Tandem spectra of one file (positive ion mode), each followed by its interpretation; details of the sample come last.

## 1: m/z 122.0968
105.0709 100 C8H9+ (NH3 lost)
105.0488 20
122.0985 10
79.0582 9
83.0515 6
Result: Ion formula C8H12N+; adduct and structure open. Class: Benzene and substituted derivatives. Estimated probability 1.00. RT 6.3 min.

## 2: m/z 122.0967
105.0702 100 C8H9+ (NH3 lost)
113.9650 43
90.9473 18
99.9438 16
122.0956 12 C8H12N+ (precursor)
108.9583 11
88.0212 10
115.9447 8
117.9559 8
103.0600 7
114.9685 6
79.0547 6 C6H7+ (C2H5N lost)
91.9494 6
98.9427 5
97.0272 4
106.0645 3
109.9328 3
Result: Ion formula C8H12N+; adduct and structure open. Class: Benzene and substituted derivatives. Estimated probability 0.98. RT 10.3 min.

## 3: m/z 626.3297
273.1353 100
178.0618 69 C8H8N3O2+
326.2090 65
206.0565 64 C9H8N3O3+
301.1305 57
398.1818 48 C20H24N5O4+
211.1453 44 C11H19N2O2+
183.1498 32 C10H19N2O+
116.0710 15 C5H10NO2+
399.1845 14
623.0301 14
274.1385 13
511.2655 13
160.0525 13
327.2084 12
188.0459 9 C9H6N3O2+
229.1559 8
179.0648 7
217.0742 6 C15H9N2+
205.0719 5
212.1479 5
207.0582 5
132.0554 4 C7H6N3+
302.1309 3
328.2047 3
325.1759 3
231.0898 3
370.1798 3
326.1590 3
344.1837 3
624.0247 3
213.1404 3
86.0962 3
230.1587 3
255.1282 3
133.0382 3
Result: Likely formula C31H43N7O7 ([M+H]+, ion C31H44N7O7+). Class: Carboxylic acids and derivatives. Estimated probability 0.96. RT 3.1 min.

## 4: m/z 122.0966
105.0691 100 C8H9+ (NH3 lost)
122.0989 16
106.0698 6
79.0558 6
Result: Ion formula C8H12N+; adduct and structure open. Estimated probability 1.00. RT 6.0 min.

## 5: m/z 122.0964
105.0701 100 C8H9+ (NH3 lost)
122.0966 19 C8H12N+ (precursor)
79.0512 6
90.9441 4
Result: Ion formula C8H12N+; adduct and structure open. Estimated probability 0.99. RT 4.7 min.

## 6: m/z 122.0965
105.0702 100 C8H9+ (NH3 lost)
122.0978 19 C8H12N+ (precursor)
95.0457 8
105.0496 5
103.0544 4
80.0615 4
81.0350 3
106.0543 3
Result: Ion formula C8H12N+; adduct and structure open. Estimated probability 1.00. RT 4.7 min.

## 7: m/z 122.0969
105.0700 100 C8H9+ (NH3 lost)
122.0970 17 C8H12N+ (precursor)
89.0026 5
Result: Ion formula C8H12N+; adduct and structure open. Estimated probability 0.99. RT 6.1 min.

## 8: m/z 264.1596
120.0805 100 C8H10N+ phenylalanine immonium
166.0876 76
167.0888 20
99.0818 9 C6H11O+ (piece *C(=O)CCCCC)
121.0839 7
241.1211 5
181.1253 4
205.0302 4
264.1618 4 C15H22NO3+ (precursor)
251.0918 4
215.0527 3
133.0979 3
153.9734 3
187.0972 3
218.1599 3
142.0172 3
219.1460 3
261.0493 3
137.0607 2
237.0574 2
Result: [M+H]+ of Phe-C6:0 (C15H21NO3); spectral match. CCCCCC(=O)NC(Cc1ccccc1)C(=O)O Stereochemistry is not determined. RT 3.3 min.

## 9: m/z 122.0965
105.0705 100 C8H9+ (NH3 lost)
122.0975 22 C8H12N+ (precursor)
106.0713 8
99.9491 6
83.0651 5
103.0556 4
Result: Ion formula C8H12N+; adduct and structure open. Class: Benzene and substituted derivatives. Estimated probability 1.00. RT 4.7 min.

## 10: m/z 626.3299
273.1356 100
326.2081 91
178.0614 72 C8H8N3O2+
206.0568 68
398.1832 65 C20H24N5O4+
211.1442 63 C11H19N2O2+
301.1298 55
183.1502 47 C10H19N2O+
116.0711 20 C5H10NO2+
327.2118 20
274.1380 17
160.0508 16 C8H6N3O+
399.1838 16
511.2683 13
188.0446 11 C9H6N3O2+
302.1308 10
229.1553 9 C11H21N2O3+
207.0582 8
623.0313 6
212.1490 6
179.0644 6
512.2695 5
184.1509 5
86.0976 4
483.2695 3
183.1177 3
217.0739 2
400.1845 2
Result: Likely formula C31H43N7O7 ([M+H]+, ion C31H44N7O7+). Class: Carboxylic acids and derivatives. Estimated probability 0.96. RT 3.1 min.

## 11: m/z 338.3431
338.3425 100 C22H44NO+ (precursor)
97.1015 26 C7H13+
321.3168 25 C22H41O+ (NH3 lost)
303.3073 22
83.0861 12 C6H11+
135.1174 11 C10H15+
100.0757 10 C5H10NO+
81.0687 9 C6H9+
111.1171 9 C8H15+
121.1003 9 C9H13+
268.2666 8
226.2177 8 C14H28NO+
142.1196 7
109.1016 7 C8H13+
240.2390 7
125.1339 6
137.1345 6
254.2513 6
123.1166 6 C9H15+
128.1079 6 C7H14NO+
149.1342 6
198.1879 5
170.1522 5 C10H20NO+
95.0884 5
212.2056 5
282.2833 5
322.3192 5
93.0655 4
99.1168 4 C7H15+
111.0821 4
107.0848 4 C8H11+
156.1330 4
184.1708 4 C11H22NO+
153.1283 3 C10H17O+
125.0955 3 C8H13O+
221.2224 3
Result: Likely formula C22H43NO ([M+H]+, ion C22H44NO+). Estimated probability 0.95. RT 7.8 min.

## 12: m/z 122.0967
105.0698 100 C8H9+ (NH3 lost)
122.0950 22 C8H12N+ (precursor)
106.0715 6
79.0559 4
Result: Ion formula C8H12N+; adduct and structure open. Estimated probability 1.00. RT 6.1 min.

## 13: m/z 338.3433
338.3420 100 C22H44NO+ (precursor)
321.3168 39 C22H41O+ (NH3 lost)
97.1001 31 C7H13+
303.3039 23 C22H39+ (H2O + NH3 lost)
83.0854 20 C6H11+
135.1186 17
128.1071 10 C7H14NO+
109.1002 9 C8H13+
114.0925 9 C6H12NO+
121.1007 9 C9H13+
184.1698 9 C11H22NO+
111.1181 9 C8H15+
81.0691 8 C6H9+
85.1018 7 C6H13+
149.1343 7
123.1170 7 C9H15+
95.0859 7 C7H11+
240.2348 6
254.2487 6 C16H32NO+ (C6H12 lost)
212.2021 5 C13H26NO+
156.1375 5 C9H18NO+
139.1503 5
97.0644 5 C6H9O+
125.0965 5 C8H13O+
142.1228 5 C8H16NO+
198.1859 5 C12H24NO+
177.1653 5
100.0796 4
322.3150 4
112.1198 4
111.0805 4 C7H11O+
79.0570 4
165.1708 4
125.1355 3
205.1922 3
226.2187 3
Result: Likely formula C22H43NO ([M+H]+, ion C22H44NO+). Estimated probability 0.97. RT 7.8 min.

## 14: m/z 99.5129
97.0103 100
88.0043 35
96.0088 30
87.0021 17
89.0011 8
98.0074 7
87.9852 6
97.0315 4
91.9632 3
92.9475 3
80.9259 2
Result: No annotation. RT 10.0 min.

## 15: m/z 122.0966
105.0687 100 C8H9+ (NH3 lost)
117.9574 26
113.9633 23
122.0994 17
90.9479 17
99.9469 13
115.9537 12
111.9614 10
107.9423 8
103.0825 7
100.9463 6
97.9456 6
109.9224 6
105.9532 5
103.0603 5
108.9582 5
89.9412 3
80.9151 3
106.0682 3
87.9449 3
87.8618 3
Result: Ion formula C8H12N+; adduct and structure open. Estimated probability 0.98. RT 10.3 min.

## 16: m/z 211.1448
211.1437 100 C11H19N2O2+ (precursor)
86.0964 37 C5H12N+
98.0611 20 C5H8NO+
194.1170 14 C11H16NO2+ (NH3 lost)
183.1389 8
155.1593 6
114.0898 5 C6H12NO+ (C5H7NO lost)
172.0952 4
154.0748 4
99.9875 4
122.0652 4
129.0649 4 C5H9N2O2+ (C6H10 lost)
139.1332 4
185.1120 4
138.1290 3 C9H16N+ (C2H3NO2 lost)
146.9975 3
186.0050 3
133.9680 3
165.0244 3
205.9624 3
138.0924 3 C8H12NO+ (C3H7NO lost)
171.0900 3
139.0736 3 C8H11O2+ (C3H8N2 lost)
168.9146 3
87.0943 3
Result: Ion formula C11H19N2O2+; adduct and structure open. Estimated probability 0.98. RT 4.2 min.
Possible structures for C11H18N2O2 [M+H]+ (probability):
- Cyclo(proline-leucine), CC(C)CC1NC(=O)C2CCCN2C1=O 16%
- something else 84%

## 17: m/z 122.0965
105.0698 100 C8H9+ (NH3 lost)
122.1002 16
106.9234 4
116.9765 4
Result: Ion formula C8H12N+; adduct and structure open. Estimated probability 1.00. RT 6.3 min.

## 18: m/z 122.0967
105.0696 100 C8H9+ (NH3 lost)
122.0966 29 C8H12N+ (precursor)
77.0383 6 C6H5+ (C2H7N lost)
79.0541 6 C6H7+ (C2H5N lost)
Result: Ion formula C8H12N+; adduct and structure open. Estimated probability 1.00. RT 4.7 min.

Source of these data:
Study organism: Escherichia coli
Instrument: maXis 4G
Preparation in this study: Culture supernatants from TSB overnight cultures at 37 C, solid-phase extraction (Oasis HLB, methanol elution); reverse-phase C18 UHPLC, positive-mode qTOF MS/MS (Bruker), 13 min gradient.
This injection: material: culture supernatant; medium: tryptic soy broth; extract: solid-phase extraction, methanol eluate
Dataset: AMG Bloom Attack
Accession: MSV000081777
